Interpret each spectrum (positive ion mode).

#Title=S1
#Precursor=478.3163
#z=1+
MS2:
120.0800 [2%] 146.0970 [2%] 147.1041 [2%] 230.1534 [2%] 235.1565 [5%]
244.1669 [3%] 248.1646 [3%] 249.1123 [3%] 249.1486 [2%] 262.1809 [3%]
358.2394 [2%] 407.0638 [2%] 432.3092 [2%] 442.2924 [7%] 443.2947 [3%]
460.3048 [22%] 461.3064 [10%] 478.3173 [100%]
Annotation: Composition C27H44NO6+; not identified further. Eluted at 196 s.
Assigned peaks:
m/z 478.3173 C27H44NO6+ precursor
m/z 460.3048 C27H42NO5+
m/z 358.2394 C22H32NO3+
m/z 262.1809 C16H24NO2+
m/z 249.1486 C15H21O3+
m/z 249.1123 C14H17O4+
m/z 248.1646 C15H22NO2+
m/z 235.1565 C14H21NO2+•
m/z 230.1534 C15H20NO+
m/z 147.1041 C10H13N+•
m/z 146.0970 C10H12N+
m/z 120.0800 C8H10N+
Possible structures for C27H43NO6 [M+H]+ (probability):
Pingbeimine C, CC1CCC2N(C1)CC1C(C(O)CC3(O)C1CC1C3C(O)C(=O)C3CC(O)CCC31C)C2(C)O 0.20
CC1CCC2N(C1)CC1CC3CC4C(C(O)C(=O)C5CC(O)CCC54C)C3(O)C(O)C1C2(C)O 0.04
something else 0.76

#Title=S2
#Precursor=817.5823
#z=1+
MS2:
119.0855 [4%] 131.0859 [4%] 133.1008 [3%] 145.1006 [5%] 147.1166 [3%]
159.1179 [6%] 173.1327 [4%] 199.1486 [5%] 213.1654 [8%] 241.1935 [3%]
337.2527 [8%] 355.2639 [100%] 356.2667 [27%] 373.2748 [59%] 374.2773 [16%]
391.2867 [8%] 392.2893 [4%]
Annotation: Composition C48H81O10+; not identified further. Eluted at 206 s.
Assigned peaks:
m/z 373.2748 C24H37O3+
m/z 355.2639 C24H35O2+
m/z 337.2527 C24H33O+
m/z 199.1486 C15H19+
m/z 173.1327 C13H17+
m/z 159.1179 C12H15+
m/z 145.1006 C11H13+
m/z 119.0855 C9H11+
Possible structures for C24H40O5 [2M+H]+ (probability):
cholic acid, CC(CCC(=O)O)C1CCC2C3C(O)CC4CC(O)CCC4(C)C3CC(O)C12C 0.30
something else 0.70

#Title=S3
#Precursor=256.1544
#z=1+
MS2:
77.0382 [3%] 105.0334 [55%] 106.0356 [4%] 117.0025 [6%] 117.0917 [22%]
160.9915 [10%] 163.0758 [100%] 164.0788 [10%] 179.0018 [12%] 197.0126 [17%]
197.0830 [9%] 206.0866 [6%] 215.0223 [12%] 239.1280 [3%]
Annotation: C13H22NO4+; most likely C13H18O4 as [M+NH4]+. No structure assigned. Eluted at 214 s.
Assigned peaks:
m/z 163.0758 C10H11O2+
m/z 117.0917 C6H13O2+
m/z 105.0334 C7H5O+
Possible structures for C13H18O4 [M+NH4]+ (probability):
1-(2-hydroxypropoxy)propan-2-yl benzoate, CC(O)COCC(C)OC(=O)c1ccccc1 0.28
1-(1-hydroxypropan-2-yloxy)propan-2-yl benzoate, CC(CO)OCC(C)OC(=O)c1ccccc1 0.09
2-(2-hydroxypropoxy)propyl benzoate, CC(O)COC(C)COC(=O)c1ccccc1 0.07
2-(1-hydroxypropan-2-yloxy)propyl benzoate, CC(CO)OC(C)COC(=O)c1ccccc1 0.03
something else 0.53

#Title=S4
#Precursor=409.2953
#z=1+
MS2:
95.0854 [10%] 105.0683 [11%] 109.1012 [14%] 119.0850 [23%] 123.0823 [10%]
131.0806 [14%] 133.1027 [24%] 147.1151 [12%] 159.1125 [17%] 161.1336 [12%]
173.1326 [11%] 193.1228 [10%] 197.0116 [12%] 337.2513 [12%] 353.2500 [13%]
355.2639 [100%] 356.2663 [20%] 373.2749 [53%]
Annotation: Composition C24H41O5+; not identified further. Class: Steroids and steroid derivatives. Eluted at 229 s.
Assigned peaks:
m/z 373.2749 C24H37O3+
m/z 355.2639 C24H35O2+
m/z 193.1228 C12H17O2+
m/z 173.1326 C13H17+
m/z 119.0850 C9H11+
m/z 109.1012 C8H13+
m/z 95.0854 C7H11+
Possible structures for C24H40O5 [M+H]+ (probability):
Muricholic acid, CC(CCC(=O)O)C1CCC2C3C(O)C(O)C4CC(O)CCC4(C)C3CCC12C 0.13
1,3,12-Trihydroxycholan-24-oic acid, CC(CCC(=O)O)C1CCC2C3CCC4CC(O)CC(O)C4(C)C3CC(O)C12C 0.05
cholic acid, CC(CCC(=O)O)C1CCC2C3C(O)CC4CC(O)CCC4(C)C3CC(O)C12C 0.03
something else 0.79

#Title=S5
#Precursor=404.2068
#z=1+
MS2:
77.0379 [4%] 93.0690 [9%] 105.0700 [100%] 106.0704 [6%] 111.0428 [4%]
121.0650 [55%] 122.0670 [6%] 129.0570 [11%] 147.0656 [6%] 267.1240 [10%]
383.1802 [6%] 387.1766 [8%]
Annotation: C22H30NO6+; most likely C22H26O6 as [M+NH4]+. No structure assigned. Eluted at 243 s.
Assigned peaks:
m/z 147.0656 C6H11O4+
m/z 121.0650 C8H9O+
m/z 105.0700 C8H9+
m/z 93.0690 C7H9+
Possible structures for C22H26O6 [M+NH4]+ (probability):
Cc1ccc(C2OC3COC(c4ccc(C)cc4)OC3C(C(O)CO)O2)cc1 0.46
Cc1ccc(C2OCC(C(O)C(O)C3COC(c4ccc(C)cc4)O3)O2)cc1 0.08
Cc1ccccc1C1OC2COC(c3ccccc3C)OC2C(C(O)CO)O1 0.05
Cc1ccc(C2OCC(C3OC(c4ccc(C)cc4)OC3C(O)CO)O2)cc1 0.05
something else 0.36

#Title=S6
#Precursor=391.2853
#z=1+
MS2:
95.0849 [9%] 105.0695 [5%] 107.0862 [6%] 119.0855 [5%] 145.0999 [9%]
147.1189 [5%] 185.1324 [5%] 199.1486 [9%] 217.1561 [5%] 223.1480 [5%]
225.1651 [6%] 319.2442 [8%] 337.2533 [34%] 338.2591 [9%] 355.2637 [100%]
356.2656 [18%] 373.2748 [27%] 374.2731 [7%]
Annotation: Composition C24H39O4+; not identified further. Eluted at 258 s.
Assigned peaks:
m/z 373.2748 C24H37O3+
m/z 355.2637 C24H35O2+
m/z 337.2533 C24H33O+
m/z 199.1486 C15H19+
m/z 185.1324 C14H17+
m/z 119.0855 C9H11+
m/z 107.0862 C8H11+
m/z 105.0695 C8H9+
m/z 95.0849 C7H11+

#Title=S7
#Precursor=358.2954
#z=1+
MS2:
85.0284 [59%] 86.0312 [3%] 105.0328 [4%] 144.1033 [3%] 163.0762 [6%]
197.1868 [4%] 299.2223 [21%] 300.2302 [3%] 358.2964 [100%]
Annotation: acylcarnitine; CAR 13:0; C20H39NO4; [M+H]+. Branching and the place of the chain on the backbone are not determined. Eluted at 263 s.
Assigned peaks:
m/z 358.2964 C20H40NO4+ precursor
m/z 299.2223 C17H31O4+
m/z 163.0762 C10H11O2+
m/z 105.0328 C7H5O+
m/z 85.0284 C4H5O2+

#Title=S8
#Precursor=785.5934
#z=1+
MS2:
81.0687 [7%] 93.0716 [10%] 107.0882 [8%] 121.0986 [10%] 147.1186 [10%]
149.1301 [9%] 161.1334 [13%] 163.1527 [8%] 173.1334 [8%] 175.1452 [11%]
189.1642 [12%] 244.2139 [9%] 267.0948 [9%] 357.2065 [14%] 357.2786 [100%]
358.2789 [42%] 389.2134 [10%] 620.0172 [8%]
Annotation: Composition C48H81O8+; not identified further. Eluted at 276 s.
Assigned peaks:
m/z 357.2786 C24H37O2+
m/z 357.2065 C22H29O4+
m/z 189.1642 C14H21+
m/z 173.1334 C13H17+
m/z 161.1334 C12H17+

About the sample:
Species: Homo sapiens
Instrument: maXis
Extract: 90% EtOH
Treatment: antibiotic use within <6 months
Clinical group: born by C-section
Material: stool
Project: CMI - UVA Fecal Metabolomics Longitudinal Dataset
Tags: CMI, GNPS, Fecal, Metabolomics
